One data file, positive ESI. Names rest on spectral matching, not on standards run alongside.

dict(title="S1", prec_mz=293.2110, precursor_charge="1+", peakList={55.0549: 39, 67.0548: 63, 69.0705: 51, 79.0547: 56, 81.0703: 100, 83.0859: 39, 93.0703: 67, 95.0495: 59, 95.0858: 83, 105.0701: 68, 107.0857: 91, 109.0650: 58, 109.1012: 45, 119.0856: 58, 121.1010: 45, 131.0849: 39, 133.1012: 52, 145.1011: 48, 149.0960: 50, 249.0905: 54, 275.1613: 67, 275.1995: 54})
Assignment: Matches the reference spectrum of FA 18:3;O2: C18H30O4, ion [M+H-H2O]+. Belongs to fatty acid. Retention 277 s.
Assigned peaks: 55.0549 C4H7+ | 67.0548 C5H7+ | 69.0705 C5H9+ | 79.0547 C6H7+ | 81.0703 C6H9+ | 83.0859 C6H11+ | 93.0703 C7H9+ | 95.0495 C6H7O+ | 95.0858 C7H11+ | 105.0701 C8H9+ | 107.0857 C8H11+ | 109.0650 C7H9O+ | 109.1012 C8H13+ | 119.0856 C9H11+ | 131.0849 C10H11+ | 149.0960 C10H13O+

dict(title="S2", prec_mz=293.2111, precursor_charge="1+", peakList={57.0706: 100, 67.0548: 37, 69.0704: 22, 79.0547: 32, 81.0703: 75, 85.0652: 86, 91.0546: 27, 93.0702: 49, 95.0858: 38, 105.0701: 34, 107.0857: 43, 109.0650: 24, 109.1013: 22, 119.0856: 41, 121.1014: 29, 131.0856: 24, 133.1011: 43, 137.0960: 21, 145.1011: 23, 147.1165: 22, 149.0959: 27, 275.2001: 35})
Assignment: [M+H-H2O]+ of FA 18:3;O2, C18H30O4; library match, given at the level the spectrum supports. (fatty acid). Retention 259 s.
Assigned peaks: 57.0706 C4H9+ | 67.0548 C5H7+ | 69.0704 C5H9+ | 79.0547 C6H7+ | 81.0703 C6H9+ | 91.0546 C7H7+ | 93.0702 C7H9+ | 95.0858 C7H11+ | 105.0701 C8H9+ | 107.0857 C8H11+ | 109.0650 C7H9O+ | 109.1013 C8H13+ | 119.0856 C9H11+ | 131.0856 C10H11+ | 137.0960 C9H13O+ | 149.0959 C10H13O+ | 275.2001 C18H27O2+ (H2O lost)

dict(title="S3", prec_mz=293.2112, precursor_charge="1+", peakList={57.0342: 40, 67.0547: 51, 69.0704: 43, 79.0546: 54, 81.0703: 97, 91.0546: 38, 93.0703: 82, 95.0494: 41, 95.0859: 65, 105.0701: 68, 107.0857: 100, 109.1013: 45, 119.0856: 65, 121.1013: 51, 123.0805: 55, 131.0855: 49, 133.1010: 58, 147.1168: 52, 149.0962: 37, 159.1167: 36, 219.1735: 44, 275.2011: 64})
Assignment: FA 18:3;O2, C18H30O4, [M+H-H2O]+ (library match). (fatty acid). Retention 270 s.
Assigned peaks: 57.0342 C3H5O+ | 67.0547 C5H7+ | 69.0704 C5H9+ | 79.0546 C6H7+ | 81.0703 C6H9+ | 91.0546 C7H7+ | 93.0703 C7H9+ | 95.0494 C6H7O+ | 95.0859 C7H11+ | 105.0701 C8H9+ | 107.0857 C8H11+ | 109.1013 C8H13+ | 119.0856 C9H11+ | 123.0805 C8H11O+ | 131.0855 C10H11+ | 149.0962 C10H13O+ | 159.1167 C12H15+ | 275.2011 C18H27O2+ (H2O lost)

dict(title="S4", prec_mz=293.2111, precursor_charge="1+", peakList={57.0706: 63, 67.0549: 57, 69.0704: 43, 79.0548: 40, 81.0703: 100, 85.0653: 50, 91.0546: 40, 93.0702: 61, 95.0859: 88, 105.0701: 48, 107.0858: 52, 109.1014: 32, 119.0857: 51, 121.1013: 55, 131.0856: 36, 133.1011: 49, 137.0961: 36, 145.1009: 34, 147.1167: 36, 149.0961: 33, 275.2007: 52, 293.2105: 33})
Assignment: C18H30O4, seen as [M+H-H2O]+: FA 18:3;O2. Only the carbons, unsaturation and extra oxygens of the chain are known. Belongs to fatty acid. Retention 252 s.
Assigned peaks: 67.0549 C5H7+ | 69.0704 C5H9+ | 79.0548 C6H7+ | 81.0703 C6H9+ | 85.0653 C5H9O+ | 91.0546 C7H7+ | 93.0702 C7H9+ | 95.0859 C7H11+ | 105.0701 C8H9+ | 107.0858 C8H11+ | 109.1014 C8H13+ | 119.0857 C9H11+ | 131.0856 C10H11+ | 137.0961 C9H13O+ | 149.0961 C10H13O+ | 275.2007 C18H27O2+ (H2O lost) | 293.2105 C18H29O3+ (precursor)

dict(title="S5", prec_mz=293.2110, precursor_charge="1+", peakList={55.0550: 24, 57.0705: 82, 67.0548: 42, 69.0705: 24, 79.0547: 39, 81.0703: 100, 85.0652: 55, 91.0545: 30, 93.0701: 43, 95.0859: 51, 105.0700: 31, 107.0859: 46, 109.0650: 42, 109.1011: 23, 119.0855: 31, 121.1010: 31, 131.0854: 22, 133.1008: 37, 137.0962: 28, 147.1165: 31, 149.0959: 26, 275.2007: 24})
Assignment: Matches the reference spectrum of FA 18:3;O2: C18H30O4, ion [M+H-H2O]+. The places of the oxygens and of any double bond are not determined. (fatty acid). Retention 260 s.
Assigned peaks: 55.0550 C4H7+ | 57.0705 C4H9+ | 67.0548 C5H7+ | 69.0705 C5H9+ | 79.0547 C6H7+ | 81.0703 C6H9+ | 91.0545 C7H7+ | 93.0701 C7H9+ | 95.0859 C7H11+ | 105.0700 C8H9+ | 107.0859 C8H11+ | 109.0650 C7H9O+ | 109.1011 C8H13+ | 119.0855 C9H11+ | 131.0854 C10H11+ | 137.0962 C9H13O+ | 149.0959 C10H13O+ | 275.2007 C18H27O2+ (H2O lost)

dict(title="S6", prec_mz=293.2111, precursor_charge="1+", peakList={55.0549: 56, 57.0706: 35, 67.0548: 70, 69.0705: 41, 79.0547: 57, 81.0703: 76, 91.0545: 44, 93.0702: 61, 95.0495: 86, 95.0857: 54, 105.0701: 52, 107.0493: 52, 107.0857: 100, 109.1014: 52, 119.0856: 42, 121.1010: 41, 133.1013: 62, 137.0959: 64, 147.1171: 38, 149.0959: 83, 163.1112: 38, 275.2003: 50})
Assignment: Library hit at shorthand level: FA 18:3;O2 | C18H30O4 | [M+H-H2O]+. Class: fatty acid. Retention 266 s.
Assigned peaks: 55.0549 C4H7+ | 67.0548 C5H7+ | 69.0705 C5H9+ | 79.0547 C6H7+ | 81.0703 C6H9+ | 91.0545 C7H7+ | 93.0702 C7H9+ | 95.0495 C6H7O+ | 95.0857 C7H11+ | 105.0701 C8H9+ | 107.0493 C7H7O+ | 107.0857 C8H11+ | 109.1014 C8H13+ | 119.0856 C9H11+ | 137.0959 C9H13O+ | 149.0959 C10H13O+ | 163.1112 C11H15O+ | 275.2003 C18H27O2+ (H2O lost)

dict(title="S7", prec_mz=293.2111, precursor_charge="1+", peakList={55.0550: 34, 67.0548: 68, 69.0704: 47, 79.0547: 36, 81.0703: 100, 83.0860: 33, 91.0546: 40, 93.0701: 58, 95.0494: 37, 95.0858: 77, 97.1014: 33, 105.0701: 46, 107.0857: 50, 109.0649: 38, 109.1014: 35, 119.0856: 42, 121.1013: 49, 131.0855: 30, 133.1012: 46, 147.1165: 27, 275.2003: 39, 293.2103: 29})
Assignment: [M+H-H2O]+ of FA 18:3;O2, C18H30O4; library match, given at the level the spectrum supports. Belongs to fatty acid. Retention 255 s.
Assigned peaks: 55.0550 C4H7+ | 67.0548 C5H7+ | 69.0704 C5H9+ | 79.0547 C6H7+ | 81.0703 C6H9+ | 83.0860 C6H11+ | 91.0546 C7H7+ | 93.0701 C7H9+ | 95.0494 C6H7O+ | 95.0858 C7H11+ | 97.1014 C7H13+ | 105.0701 C8H9+ | 107.0857 C8H11+ | 109.0649 C7H9O+ | 109.1014 C8H13+ | 119.0856 C9H11+ | 131.0855 C10H11+ | 275.2003 C18H27O2+ (H2O lost) | 293.2103 C18H29O3+ (precursor)

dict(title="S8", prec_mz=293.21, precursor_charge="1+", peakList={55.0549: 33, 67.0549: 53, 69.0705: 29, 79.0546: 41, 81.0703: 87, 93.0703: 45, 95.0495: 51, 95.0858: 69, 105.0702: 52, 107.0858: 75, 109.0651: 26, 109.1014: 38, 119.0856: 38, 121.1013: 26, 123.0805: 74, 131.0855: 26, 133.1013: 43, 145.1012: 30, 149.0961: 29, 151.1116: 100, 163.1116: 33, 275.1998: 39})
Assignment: [M+H-H2O]+ of FA 18:3;O2, C18H30O4; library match, given at the level the spectrum supports. Compound class: fatty acid. Retention 274 s.
Assigned peaks: 55.0549 C4H7+ | 67.0549 C5H7+ | 69.0705 C5H9+ | 79.0546 C6H7+ | 81.0703 C6H9+ | 93.0703 C7H9+ | 95.0495 C6H7O+ | 95.0858 C7H11+ | 105.0702 C8H9+ | 107.0858 C8H11+ | 109.0651 C7H9O+ | 109.1014 C8H13+ | 119.0856 C9H11+ | 123.0805 C8H11O+ | 131.0855 C10H11+ | 149.0961 C10H13O+ | 151.1116 C10H15O+ | 163.1116 C11H15O+

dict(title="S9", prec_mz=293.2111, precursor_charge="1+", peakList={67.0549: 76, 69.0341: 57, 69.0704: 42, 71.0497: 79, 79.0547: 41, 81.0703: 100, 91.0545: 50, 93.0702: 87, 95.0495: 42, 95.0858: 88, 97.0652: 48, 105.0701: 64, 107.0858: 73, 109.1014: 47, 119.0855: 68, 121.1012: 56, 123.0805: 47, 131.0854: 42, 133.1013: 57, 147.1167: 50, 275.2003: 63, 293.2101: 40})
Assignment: [M+H-H2O]+ of FA 18:3;O2, C18H30O4; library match, given at the level the spectrum supports. Compound class: fatty acid. Retention 263 s.
Assigned peaks: 67.0549 C5H7+ | 69.0341 C4H5O+ | 69.0704 C5H9+ | 71.0497 C4H7O+ | 79.0547 C6H7+ | 81.0703 C6H9+ | 91.0545 C7H7+ | 93.0702 C7H9+ | 95.0495 C6H7O+ | 95.0858 C7H11+ | 97.0652 C6H9O+ | 105.0701 C8H9+ | 107.0858 C8H11+ | 109.1014 C8H13+ | 119.0855 C9H11+ | 123.0805 C8H11O+ | 131.0854 C10H11+ | 275.2003 C18H27O2+ (H2O lost) | 293.2101 C18H29O3+ (precursor)

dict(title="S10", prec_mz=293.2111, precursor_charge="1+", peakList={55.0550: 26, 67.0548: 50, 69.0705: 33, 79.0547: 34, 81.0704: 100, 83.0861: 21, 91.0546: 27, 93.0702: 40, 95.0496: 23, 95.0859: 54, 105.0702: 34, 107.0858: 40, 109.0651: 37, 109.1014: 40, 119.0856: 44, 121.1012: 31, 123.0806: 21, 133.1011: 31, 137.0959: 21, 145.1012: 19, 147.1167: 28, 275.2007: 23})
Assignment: C18H30O4, seen as [M+H-H2O]+: FA 18:3;O2. Only the carbons, unsaturation and extra oxygens of the chain are known. Belongs to fatty acid. Retention 279 s.
Assigned peaks: 55.0550 C4H7+ | 67.0548 C5H7+ | 69.0705 C5H9+ | 79.0547 C6H7+ | 81.0704 C6H9+ | 83.0861 C6H11+ | 91.0546 C7H7+ | 93.0702 C7H9+ | 95.0496 C6H7O+ | 95.0859 C7H11+ | 105.0702 C8H9+ | 107.0858 C8H11+ | 109.0651 C7H9O+ | 109.1014 C8H13+ | 119.0856 C9H11+ | 123.0806 C8H11O+ | 137.0959 C9H13O+ | 275.2007 C18H27O2+ (H2O lost)

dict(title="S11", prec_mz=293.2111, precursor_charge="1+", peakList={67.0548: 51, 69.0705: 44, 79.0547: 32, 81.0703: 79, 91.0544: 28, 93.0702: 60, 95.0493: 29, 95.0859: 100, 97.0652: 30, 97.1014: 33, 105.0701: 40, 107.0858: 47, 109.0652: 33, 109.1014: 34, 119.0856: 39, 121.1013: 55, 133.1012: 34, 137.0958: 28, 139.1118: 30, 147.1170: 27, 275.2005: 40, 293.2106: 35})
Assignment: Lipid FA 18:3;O2 (C18H30O4, [M+H-H2O]+), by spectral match. Belongs to fatty acid. Retention 256 s.
Assigned peaks: 67.0548 C5H7+ | 69.0705 C5H9+ | 79.0547 C6H7+ | 81.0703 C6H9+ | 91.0544 C7H7+ | 93.0702 C7H9+ | 95.0493 C6H7O+ | 95.0859 C7H11+ | 97.0652 C6H9O+ | 97.1014 C7H13+ | 105.0701 C8H9+ | 107.0858 C8H11+ | 109.0652 C7H9O+ | 109.1014 C8H13+ | 119.0856 C9H11+ | 137.0958 C9H13O+ | 275.2005 C18H27O2+ (H2O lost) | 293.2106 C18H29O3+ (precursor)

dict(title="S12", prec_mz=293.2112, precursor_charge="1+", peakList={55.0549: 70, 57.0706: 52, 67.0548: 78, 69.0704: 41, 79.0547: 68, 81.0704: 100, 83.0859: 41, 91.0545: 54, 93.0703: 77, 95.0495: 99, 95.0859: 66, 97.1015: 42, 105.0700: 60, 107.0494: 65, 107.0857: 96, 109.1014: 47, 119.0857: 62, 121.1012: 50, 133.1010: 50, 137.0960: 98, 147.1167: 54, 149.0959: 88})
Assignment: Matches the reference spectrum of FA 18:3;O2: C18H30O4, ion [M+H-H2O]+. Compound class: fatty acid. Retention 264 s.
Assigned peaks: 55.0549 C4H7+ | 67.0548 C5H7+ | 69.0704 C5H9+ | 79.0547 C6H7+ | 81.0704 C6H9+ | 83.0859 C6H11+ | 91.0545 C7H7+ | 93.0703 C7H9+ | 95.0495 C6H7O+ | 95.0859 C7H11+ | 97.1015 C7H13+ | 105.0700 C8H9+ | 107.0494 C7H7O+ | 107.0857 C8H11+ | 109.1014 C8H13+ | 119.0857 C9H11+ | 137.0960 C9H13O+ | 149.0959 C10H13O+

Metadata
Species: Euphorbiaceae
MS platform: Q-Exactive Plus
Preparation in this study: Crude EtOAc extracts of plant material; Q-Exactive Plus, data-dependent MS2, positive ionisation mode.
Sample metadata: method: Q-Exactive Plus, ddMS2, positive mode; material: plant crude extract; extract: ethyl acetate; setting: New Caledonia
Title: New Caledonian Euphorbiaceae part1
